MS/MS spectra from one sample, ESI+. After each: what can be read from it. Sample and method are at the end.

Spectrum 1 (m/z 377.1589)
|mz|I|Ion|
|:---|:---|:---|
|157.1015|60|C12H13+|
|159.0811|57|C11H11O+|
|169.1011|88|C13H13+|
|183.1172|67|C14H15+|
|189.0909|65|C12H13O2+|
|197.1322|55|C15H17+|
|211.1116|66|C15H15O+|
|215.1073|66|C14H15O2+|
|225.0904|69|C15H13O2+|
|225.1265|83|C16H17O+|
|229.1229|75|C15H17O2+|
|239.1071|63|C16H15O2+|
|239.1431|73|C17H19O+|
|243.1022|56|C15H15O3+|
|253.1226|73|C17H17O2+|
|253.1596|70|C18H21O+|
|257.1182|87|C16H17O3+|
|267.1375|70|C18H19O2+|
|271.1342|105||
|271.1686|78|C18H23O2+|
|281.1178|56|C18H17O3+|
|281.1532|86|C19H21O2+|
|285.1132|76|C17H17O4+|
|285.1482|73|C18H21O3+|
|299.1277|137|C18H19O4+|
|299.1624|62||
|313.1433|112|C19H21O4+|
|317.1390|92|C18H21O5+|
|327.1238|64|C19H19O5+|
|331.1547|103|C19H23O5+|
|341.1395|66|C20H21O5+|
|345.1318|63|C19H21O6+|
|345.1697|64||
|359.1479|121|C20H23O6+|
|359.1864|91||
|377.1584|1000|C20H25O7+ (precursor)|
Call: Composition C20H25O7+; not identified further. Confidence 1.00. Retention 259 s.

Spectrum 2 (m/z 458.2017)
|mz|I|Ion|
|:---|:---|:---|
|201.0915|303|C13H13O2+|
|215.1068|389|C14H15O2+|
|243.1017|486|C15H15O3+|
|257.1173|460||
|261.1121|319|C15H17O4+|
|271.0963|415||
|271.1329|342||
|275.1275|359|C16H19O4+|
|285.1122|580||
|285.1483|299|C18H21O3+|
|289.1068|440||
|289.1431|298|C17H21O4+|
|299.1277|382|C18H19O4+|
|303.1228|715||
|313.1068|455|C18H17O5+|
|313.1437|334|C19H21O4+|
|317.1384|661|C18H21O5+|
|321.1328|342|C17H21O6+|
|331.1174|636|C18H19O6+|
|331.1542|388|C19H23O5+|
|335.1493|355|C18H23O6+|
|345.1331|707|C19H21O6+|
|349.1278|616|C18H21O7+|
|359.1120|308|C19H19O7+|
|363.1439|1000|C19H23O7+|
|373.1275|389|C20H21O7+|
|377.1218|328|C19H21O8+|
|377.1601|438|C20H25O7+|
|381.1559|337|C19H25O8+|
|391.1383|920|C20H23O8+|
|395.1739|410||
|405.1497|473||
|409.1501|701|C20H25O9+|
|417.1499|449||
|423.1642|944|C21H27O9+|
|441.1780|385||
Call: Likely formula C21H28O10 ([M+NH4]+, ion C21H32NO10+). Confidence 0.96. Retention 68 s.

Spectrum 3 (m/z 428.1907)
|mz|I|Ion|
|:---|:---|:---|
|203.1068|281|C13H15O2+|
|215.1070|274|C14H15O2+|
|227.1069|352|C15H15O2+|
|229.1227|250|C15H17O2+|
|231.1018|309|C14H15O3+|
|245.1171|361|C15H17O3+|
|255.1021|340||
|259.0963|260||
|259.1330|277|C16H19O3+|
|273.1123|479||
|287.1278|531|C17H19O4+|
|291.1227|340|C16H19O5+|
|301.1069|467|C17H17O5+|
|301.1435|325|C18H21O4+|
|305.1385|343|C17H21O5+|
|315.1225|554|C18H19O5+|
|315.1588|432|C19H23O4+|
|319.1177|357|C17H19O6+|
|319.1539|274|C18H23O5+|
|329.1381|255|C19H21O5+|
|333.1331|702|C18H21O6+|
|333.1700|314|C19H25O5+|
|343.1544|275||
|347.1485|330|C19H23O6+|
|347.1857|270||
|351.1440|509|C18H23O7+|
|361.1278|631|C19H21O7+|
|361.1655|307||
|365.1592|537|C19H25O7+|
|375.1427|368|C20H23O7+|
|375.1813|315||
|379.1387|729|C19H23O8+|
|387.1415|268||
|393.1539|1000|C20H25O8+|
|393.1932|406||
|411.1649|602|C20H27O9+|
Call: Likely formula C20H26O9 ([M+NH4]+, ion C20H30NO9+). Confidence 0.95. Retention 70 s.

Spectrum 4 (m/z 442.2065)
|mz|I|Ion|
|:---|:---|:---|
|215.1069|323|C14H15O2+|
|227.1072|390|C15H15O2+|
|229.1229|289|C15H17O2+|
|231.1018|321|C14H15O3+|
|241.1227|357|C16H17O2+|
|245.1173|370|C15H17O3+|
|255.1024|347||
|259.1328|349|C16H19O3+|
|269.1171|506||
|273.1118|437||
|283.1328|338|C18H19O3+|
|287.0917|305||
|287.1278|547||
|297.1122|362|C18H17O4+|
|301.1071|347||
|301.1433|464|C18H21O4+|
|305.1383|342|C17H21O5+|
|311.1275|285|C19H19O4+|
|315.1226|604|C18H19O5+|
|319.1173|336||
|319.1543|318|C18H23O5+|
|329.1381|661|C19H21O5+|
|333.1328|435|C18H21O6+|
|347.1116|368|C18H19O7+|
|347.1490|777|C19H23O6+|
|357.1330|417|C20H21O6+|
|361.1648|476|C20H25O6+|
|365.1599|349|C19H25O7+|
|375.1442|739|C20H23O7+|
|379.1372|339|C19H23O8+|
|379.1759|488|C20H27O7+|
|389.1569|435||
|393.1158|323||
|393.1547|765|C20H25O8+|
|407.1703|1000|C21H27O8+|
|425.1875|529||
Call: Likely formula C21H28O9 ([M+NH4]+, ion C21H32NO9+). Confidence 0.99. Retention 69 s.

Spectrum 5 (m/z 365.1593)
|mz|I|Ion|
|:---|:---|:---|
|145.1011|191|C11H13+|
|157.1012|237|C12H13+|
|159.1167|166|C12H15+|
|171.1166|258|C13H15+|
|173.0958|209|C12H13O+|
|185.0961|223|C13H13O+|
|185.1326|186|C14H17+|
|187.1117|210|C13H15O+|
|189.0912|214|C12H13O2+|
|199.1114|317|C14H15O+|
|201.0912|166|C13H13O2+|
|203.1066|229|C13H15O2+|
|213.0915|167|C14H13O2+|
|213.1276|239|C15H17O+|
|217.1218|217|C14H17O2+|
|227.1069|310|C15H15O2+|
|231.1017|209|C14H15O3+|
|231.1375|203|C15H19O2+|
|241.1223|337|C16H17O2+|
|245.1170|301|C15H17O3+|
|259.1326|338|C16H19O3+|
|269.1171|256|C17H17O3+|
|273.1125|227|C16H17O4+|
|273.1489|177|C17H21O3+|
|287.1282|427|C17H19O4+|
|287.1644|180|C18H23O3+|
|301.1437|389|C18H21O4+|
|305.1391|299|C17H21O5+|
|315.1231|210|C18H19O5+|
|319.1541|269|C18H23O5+|
|329.1379|202|C19H21O5+|
|329.1754|199||
|333.1345|274|C18H21O6+|
|347.1492|424|C19H23O6+|
|347.1863|201||
|365.1593|1000|C19H25O7+ (precursor)|
Call: Composition C19H25O7+; not identified further. Confidence 1.00. Retention 74 s.

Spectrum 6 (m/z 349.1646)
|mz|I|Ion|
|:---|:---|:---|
|143.0857|133|C11H11+|
|161.0966|152|C11H13O+|
|173.0964|129|C12H13O+|
|177.0915|118|C11H13O2+|
|183.1167|156|C14H15+|
|185.1335|128||
|187.0752|112|C12H11O2+|
|197.1325|166|C15H17+|
|199.1119|110|C14H15O+|
|201.0916|109|C13H13O2+|
|201.1275|145|C14H17O+|
|211.1114|132|C15H15O+|
|211.1490|121|C16H19+|
|215.1071|164|C14H15O2+|
|221.1161|130||
|225.1275|260|C16H17O+|
|229.1230|147|C15H17O2+|
|239.1065|140|C16H15O2+|
|243.1016|135|C15H15O3+|
|243.1381|254|C16H19O2+|
|253.1227|183|C17H17O2+|
|257.1164|115|C16H17O3+|
|257.1536|148|C17H21O2+|
|271.1322|184|C17H19O3+|
|275.1292|121||
|285.1485|206|C18H21O3+|
|287.1657|118||
|289.1436|167|C17H21O4+|
|303.1598|285|C18H23O4+|
|313.1441|219|C19H21O4+|
|313.1805|147||
|317.1027|113||
|317.1359|145||
|331.1546|350|C19H23O5+|
|331.1905|132||
|349.1644|1000|C19H25O6+ (precursor)|
Call: Composition C19H25O6+; not identified further. Confidence 1.00. Retention 259 s.

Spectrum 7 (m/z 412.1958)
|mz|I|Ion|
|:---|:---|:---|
|203.1061|173|C13H15O2+|
|215.1069|181|C14H15O2+|
|229.1220|291|C15H17O2+|
|243.1013|177||
|243.1378|163|C16H19O2+|
|253.1232|175|C17H17O2+|
|257.1173|304||
|271.1330|328|C17H19O3+|
|273.1452|153||
|275.1280|222|C16H19O4+|
|285.1125|291|C17H17O4+|
|285.1485|170|C18H21O3+|
|289.1075|175||
|289.1432|287|C17H21O4+|
|299.1278|412|C18H19O4+|
|303.1232|269|C17H19O5+|
|303.1590|192|C18H23O4+|
|313.1433|166|C19H21O4+|
|317.1022|177|C17H17O6+|
|317.1385|615|C18H21O5+|
|327.1226|217|C19H19O5+|
|331.1540|384|C19H23O5+|
|335.1494|400|C18H23O6+|
|345.1334|484|C19H21O6+|
|349.1278|167|C18H21O7+|
|349.1647|483|C19H25O6+|
|359.1490|377|C20H23O6+|
|359.1862|156||
|363.1063|164||
|363.1439|598|C19H23O7+|
|371.1472|207||
|377.1204|211||
|377.1595|1000|C20H25O7+|
|377.1982|245||
|395.1310|241||
|395.1720|656||
Call: Likely formula C20H26O8 ([M+NH4]+, ion C20H30NO8+). Confidence 0.96. Retention 75 s.

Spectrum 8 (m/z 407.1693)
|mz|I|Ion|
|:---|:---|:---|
|83.0493|89|C5H7O+|
|119.0855|72|C9H11+|
|151.0747|58|C9H11O2+|
|183.1165|59|C14H15+|
|185.0960|64|C13H13O+|
|199.1107|67||
|209.1320|61|C16H17+|
|215.1075|68|C14H15O2+|
|225.1285|65||
|231.1027|83||
|241.1212|99|C16H17O2+|
|253.1214|88|C17H17O2+|
|255.1011|76|C16H15O3+|
|255.1387|66|C17H19O2+|
|259.1331|62|C16H19O3+|
|269.1181|88|C17H17O3+|
|283.1327|108|C18H19O3+|
|287.1277|80|C17H19O4+|
|297.1123|75|C18H17O4+|
|311.1277|104|C19H19O4+|
|311.1620|59||
|315.1225|87|C18H19O5+|
|315.1566|69||
|325.1794|62||
|329.1377|133|C19H21O5+|
|329.1744|83|C20H25O4+|
|333.1330|63|C18H21O6+|
|343.1541|88|C20H23O5+|
|347.1490|67|C19H23O6+|
|357.1337|74|C20H21O6+|
|361.1645|60|C20H25O6+|
|371.1461|71||
|375.1429|151|C20H23O7+|
|389.1594|110|C21H25O7+|
|389.2021|87||
|407.1693|1000|C21H27O8+ (precursor)|
Call: Likely formula C21H26O8 ([M+H]+, ion C21H27O8+). Confidence 0.83. Retention 264 s.
Chance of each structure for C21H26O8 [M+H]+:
Ailantinol A, COC(=O)C(C)C1CC(=O)OC2CC3C(C)=CC(=O)C(O)C3(C)C3C(=O)OCC213, p=19%
COC(=O)CC1C(C)C(=O)OC2CC3C(C)=CC(=O)C(O)C3(C)C3C(=O)OCC213, p=5%
C=C1C(O)C2(O)OCC34C(CC5C(C)=CC(=O)C(O)C5(C)C23)OC(=O)C(OC)C14, p=4%
not listed, p=72%

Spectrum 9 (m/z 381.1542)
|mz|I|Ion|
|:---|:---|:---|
|145.1011|249|C11H13+|
|157.1010|270|C12H13+|
|171.1166|255|C13H15+|
|173.0959|295|C12H13O+|
|187.1113|271|C13H15O+|
|197.0960|239|C14H13O+|
|201.0912|345|C13H13O2+|
|211.1121|252|C15H15O+|
|215.1068|457|C14H15O2+|
|229.0863|293|C14H13O3+|
|229.1223|413|C15H17O2+|
|243.1018|438|C15H15O3+|
|243.1383|343|C16H19O2+|
|257.1173|429|C16H17O3+|
|257.1535|271|C17H21O2+|
|261.1110|296|C15H17O4+|
|271.0966|286|C16H15O4+|
|271.1330|322|C17H19O3+|
|275.1279|322|C16H19O4+|
|285.1123|365|C17H17O4+|
|285.1483|359|C18H21O3+|
|289.1071|282|C16H17O5+|
|289.1435|264|C17H21O4+|
|303.1228|642|C17H19O5+|
|303.1589|405|C18H23O4+|
|317.1390|320|C18H21O5+|
|317.1748|300||
|321.1334|326|C17H21O6+|
|331.1175|339|C18H19O6+|
|331.1544|230||
|335.1490|311|C18H23O6+|
|345.1699|277||
|349.1303|450||
|363.1437|494|C19H23O7+|
|363.1812|377||
|381.1532|1000|C19H25O8+ (precursor)|
Call: Composition C19H25O8+; not identified further. Confidence 1.00. Retention 70 s.

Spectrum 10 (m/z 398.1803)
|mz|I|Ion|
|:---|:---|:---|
|187.1116|168|C13H15O+|
|201.0909|191|C13H13O2+|
|215.1069|276|C14H15O2+|
|217.1221|193|C14H17O2+|
|229.1227|289|C15H17O2+|
|231.1379|176|C15H19O2+|
|243.1019|295||
|243.1383|189|C16H19O2+|
|257.1174|409|C16H17O3+|
|257.1534|174|C17H21O2+|
|259.1330|194|C16H19O3+|
|261.1126|292|C15H17O4+|
|271.1329|216|C17H19O3+|
|275.1278|406|C16H19O4+|
|285.1122|311|C17H17O4+|
|285.1485|319|C18H21O3+|
|289.1073|253|C16H17O5+|
|289.1435|264|C17H21O4+|
|299.1649|177||
|303.1225|644|C17H19O5+|
|303.1591|304|C18H23O4+|
|317.1385|420|C18H21O5+|
|317.1747|326||
|321.1332|396|C17H21O6+|
|331.1174|445|C18H19O6+|
|331.1546|256||
|335.1490|608|C18H23O6+|
|345.1323|293|C19H21O6+|
|345.1701|419||
|349.1280|594|C18H21O7+|
|349.1653|287||
|363.1433|1000|C19H23O7+|
|363.1810|621||
|381.1541|950|C19H25O8+|
|381.1927|295||
|398.1858|169||
Call: Likely formula C19H24O8 ([M+NH4]+, ion C19H28NO8+). Confidence 0.99. Retention 73 s.

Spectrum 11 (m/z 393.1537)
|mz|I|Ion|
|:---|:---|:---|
|149.0229|70|C8H5O3+|
|157.1016|57|C12H13+|
|161.0961|60|C11H13O+|
|173.0974|59||
|185.0962|56|C13H13O+|
|185.1323|59|C14H17+|
|211.1116|65|C15H15O+|
|215.1075|57|C14H15O2+|
|227.1075|88|C15H15O2+|
|229.1227|70|C15H17O2+|
|237.1284|57||
|241.1232|99|C16H17O2+|
|245.1181|65|C15H17O3+|
|255.1021|122|C16H15O3+|
|259.1330|101|C16H19O3+|
|269.1172|82|C17H17O3+|
|269.1527|77|C18H21O2+|
|273.1096|57||
|273.1481|81|C17H21O3+|
|283.1325|83|C18H19O3+|
|287.1275|118|C17H19O4+|
|287.1616|68||
|297.1488|92|C19H21O3+|
|301.1090|80||
|301.1438|73|C18H21O4+|
|315.1231|119|C18H19O5+|
|315.1587|88|C19H23O4+|
|329.1382|94|C19H21O5+|
|329.1751|56||
|333.1346|113|C18H21O6+|
|333.1713|56||
|347.1497|113|C19H23O6+|
|361.1282|132|C19H21O7+|
|375.1439|108|C20H23O7+|
|375.1811|114||
|393.1534|1000|C20H25O8+ (precursor)|
Call: Likely formula C20H24O8 ([M+H]+, ion C20H25O8+). Confidence 0.84. Retention 244 s.

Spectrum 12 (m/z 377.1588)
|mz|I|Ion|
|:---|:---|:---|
|109.0650|53|C7H9O+|
|157.1009|69|C12H13+|
|169.1018|52|C13H13+|
|183.1164|59|C14H15+|
|185.0957|70|C13H13O+|
|187.1113|68|C13H15O+|
|197.1323|59|C15H17+|
|199.1112|51|C14H15O+|
|201.0910|67|C13H13O2+|
|211.1119|57|C15H15O+|
|225.1282|86|C16H17O+|
|229.1231|61|C15H17O2+|
|239.1069|69|C16H15O2+|
|241.1226|68|C16H17O2+|
|243.1387|69|C16H19O2+|
|253.1216|79|C17H17O2+|
|257.1172|75|C16H17O3+|
|257.1548|60||
|271.1340|111||
|275.1268|54|C16H19O4+|
|281.1216|56||
|281.1539|65|C19H21O2+|
|285.1129|57|C17H17O4+|
|285.1498|61||
|295.1698|51||
|299.1287|141|C18H19O4+|
|299.1632|72|C19H23O3+|
|313.1441|95|C19H21O4+|
|313.1791|73||
|317.1388|126|C18H21O5+|
|327.1240|63|C19H19O5+|
|331.1530|119|C19H23O5+|
|345.1339|92|C19H21O6+|
|359.1499|166|C20H23O6+|
|359.1867|79||
|377.1588|1000|C20H25O7+ (precursor)|
Call: Composition C20H25O7+; not identified further. Confidence 1.00. Retention 266 s.

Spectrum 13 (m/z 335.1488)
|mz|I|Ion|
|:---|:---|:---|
|143.0859|122|C11H11+|
|147.0803|171|C10H11O+|
|147.1176|113|C11H15+|
|157.1009|131|C12H13+|
|171.1171|143|C13H15+|
|173.0962|145|C12H13O+|
|185.1331|142|C14H17+|
|187.1116|189|C13H15O+|
|197.1323|122|C15H17+|
|201.1275|156|C14H17O+|
|203.1072|143|C13H15O2+|
|211.1125|123|C15H15O+|
|211.1473|145|C16H19+|
|215.1071|174|C14H15O2+|
|215.1427|106|C15H19O+|
|229.1229|182|C15H17O2+|
|231.1013|108|C14H15O3+|
|231.1392|120||
|243.1019|126|C15H15O3+|
|243.1379|261|C16H19O2+|
|247.1336|108|C15H19O3+|
|257.1169|190|C16H17O3+|
|257.1540|131|C17H21O2+|
|261.1500|105||
|271.1326|245|C17H19O3+|
|271.1690|153||
|275.1278|206|C16H19O4+|
|275.1647|129||
|285.1134|111||
|289.1440|341|C17H21O4+|
|289.1762|135||
|299.1627|140||
|303.1237|170|C17H19O5+|
|317.1384|308|C18H21O5+|
|317.1756|325||
|335.1481|1000|C18H23O6+ (precursor)|
Call: Composition C18H23O6+; not identified further. Confidence 1.00. Retention 248 s.

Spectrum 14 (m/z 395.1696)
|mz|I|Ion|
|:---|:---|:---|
|173.0961|232|C12H13O+|
|185.1326|216|C14H17+|
|189.0909|207|C12H13O2+|
|201.0910|217|C13H13O2+|
|211.1119|229|C15H15O+|
|215.1073|324|C14H15O2+|
|217.1229|200|C14H17O2+|
|225.0913|202||
|229.0861|220|C14H13O3+|
|229.1219|290|C15H17O2+|
|239.1064|235||
|243.1018|244|C15H15O3+|
|243.1381|245|C16H19O2+|
|253.1224|224|C17H17O2+|
|257.1165|391|C16H17O3+|
|267.1001|186||
|271.0978|185||
|271.1331|314|C17H19O3+|
|275.1281|256|C16H19O4+|
|285.1120|411|C17H17O4+|
|289.1072|187|C16H17O5+|
|289.1434|265|C17H21O4+|
|299.1274|343|C18H19O4+|
|303.1229|293|C17H19O5+|
|317.1386|513|C18H21O5+|
|327.1227|199|C19H19O5+|
|331.1537|319|C19H23O5+|
|335.1112|229|C17H19O7+|
|335.1503|242|C18H23O6+|
|345.1334|349|C19H21O6+|
|349.1646|226|C19H25O6+|
|359.1490|252|C20H23O6+|
|363.1457|417||
|377.1606|536|C20H25O7+|
|378.1606|276||
|395.1696|1000|C20H27O8+ (precursor)|
Call: Likely formula C20H26O8 ([M+H]+, ion C20H27O8+). Confidence 0.95. Retention 77 s.

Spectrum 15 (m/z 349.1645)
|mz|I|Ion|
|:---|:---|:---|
|109.0649|132|C7H9O+|
|157.1012|104|C12H13+|
|159.1162|105|C12H15+|
|161.0956|107|C11H13O+|
|171.1174|197|C13H15+|
|173.0962|159|C12H13O+|
|185.0956|123|C13H13O+|
|185.1330|121|C14H17+|
|187.1123|149|C13H15O+|
|197.1324|135|C15H17+|
|201.0908|154|C13H13O2+|
|211.1107|141||
|215.1074|221|C14H15O2+|
|215.1435|116|C15H19O+|
|221.1153|152||
|225.0921|100||
|225.1276|241|C16H17O+|
|227.1070|121|C15H15O2+|
|229.0866|111|C14H13O3+|
|229.1231|182|C15H17O2+|
|231.1382|107|C15H19O2+|
|243.1008|130|C15H15O3+|
|243.1381|262|C16H19O2+|
|257.1188|116||
|257.1533|162|C17H21O2+|
|267.1389|116|C18H19O2+|
|271.1340|245|C17H19O3+|
|285.1492|210|C18H21O3+|
|289.1093|121||
|289.1443|187|C17H21O4+|
|303.1590|271|C18H23O4+|
|313.1443|150|C19H21O4+|
|317.1381|127|C18H21O5+|
|331.1536|353|C19H23O5+|
|331.1916|156||
|349.1647|1000|C19H25O6+ (precursor)|
Call: Composition C19H25O6+; not identified further. Confidence 1.00. Retention 253 s.

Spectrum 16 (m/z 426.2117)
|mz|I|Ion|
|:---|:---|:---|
|215.1061|245|C14H15O2+|
|243.1020|310||
|243.1383|250|C16H19O2+|
|253.1223|241||
|257.1176|255||
|267.1380|238|C18H19O2+|
|271.0965|257||
|271.1329|433||
|285.1131|280||
|285.1483|349|C18H21O3+|
|289.1065|294||
|289.1429|244|C17H21O4+|
|299.1281|383|C18H19O4+|
|303.1232|413||
|313.1074|269|C18H17O5+|
|313.1439|496|C19H21O4+|
|317.1379|346|C18H21O5+|
|331.1172|496|C18H19O6+|
|331.1540|573|C19H23O5+|
|341.1387|288|C20H21O5+|
|345.1326|339|C19H21O6+|
|345.1703|494|C20H25O5+|
|349.1281|419|C18H21O7+|
|349.1642|396|C19H25O6+|
|359.1111|259||
|359.1493|585|C20H23O6+|
|363.1414|439||
|363.1824|475||
|373.1645|411|C21H25O6+|
|377.1182|551||
|377.1634|478||
|385.1675|263||
|391.1367|651||
|391.1759|1000|C21H27O7+|
|409.1380|577||
|409.1949|771||
Call: Likely formula C21H28O8 ([M+NH4]+, ion C21H32NO8+). Confidence 0.96. Retention 76 s.

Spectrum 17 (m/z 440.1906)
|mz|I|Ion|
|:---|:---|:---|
|215.1074|269|C14H15O2+|
|229.1221|282|C15H17O2+|
|243.1016|269|C15H15O3+|
|257.1178|369|C16H17O3+|
|271.1330|327|C17H19O3+|
|285.1125|447||
|285.1484|385|C18H21O3+|
|299.1279|574|C18H19O4+|
|299.1643|326|C19H23O3+|
|303.1228|335|C17H19O5+|
|313.1070|431|C18H17O5+|
|313.1438|335|C19H21O4+|
|317.1382|424|C18H21O5+|
|327.1228|491|C19H19O5+|
|327.1594|453|C20H23O4+|
|331.1170|316|C18H19O6+|
|331.1546|415|C19H23O5+|
|341.1383|300|C20H21O5+|
|345.1332|808|C19H21O6+|
|345.1707|466|C20H25O5+|
|355.1548|324||
|359.1488|469|C20H23O6+|
|359.1864|372||
|363.1439|530|C19H23O7+|
|373.1280|587|C20H21O7+|
|373.1660|419||
|377.1593|722|C20H25O7+|
|387.1370|327||
|387.1854|434||
|391.1344|765||
|391.1771|407||
|399.1379|279||
|405.1538|1000|C21H25O8+|
|405.1924|802||
|423.1606|946||
|423.2080|290||
Call: Likely formula C21H26O9 ([M+NH4]+, ion C21H30NO9+). Confidence 0.97. Retention 72 s.

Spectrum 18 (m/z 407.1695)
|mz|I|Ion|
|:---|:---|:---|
|119.0855|99|C9H11+|
|157.1014|103|C12H13+|
|173.0955|111|C12H13O+|
|183.1168|97|C14H15+|
|197.1322|93|C15H17+|
|199.1111|105|C14H15O+|
|211.1120|98|C15H15O+|
|213.0909|101|C14H13O2+|
|215.1068|98|C14H15O2+|
|227.1066|153|C15H15O2+|
|229.1225|95|C15H17O2+|
|237.1279|95|C17H17O+|
|241.1225|167|C16H17O2+|
|255.1019|103|C16H15O3+|
|255.1378|159|C17H19O2+|
|265.1227|105|C18H17O2+|
|269.1174|179|C17H17O3+|
|269.1534|109|C18H21O2+|
|273.1464|93||
|283.1331|190|C18H19O3+|
|287.1284|139|C17H19O4+|
|297.1125|130|C18H17O4+|
|297.1489|100|C19H21O3+|
|301.1433|168|C18H21O4+|
|311.1277|179|C19H19O4+|
|315.1225|112|C18H19O5+|
|315.1600|109|C19H23O4+|
|329.1387|248|C19H21O5+|
|343.1536|139|C20H23O5+|
|347.1496|135|C19H23O6+|
|357.1337|178|C20H21O6+|
|361.1648|133|C20H25O6+|
|371.1450|94||
|375.1445|183|C20H23O7+|
|389.1600|260|C21H25O7+|
|407.1696|1000|C21H27O8+ (precursor)|
Call: Composition C21H27O8+; not identified further. Confidence 1.00. Retention 71 s.

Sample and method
Source given for the study: environmental samples
Acquired on: Q Exactive
Material: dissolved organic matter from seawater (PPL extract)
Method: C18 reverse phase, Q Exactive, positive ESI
Extract: solid phase extraction (PPL), methanol
Dataset: Lab ETNP 2017 and 2018
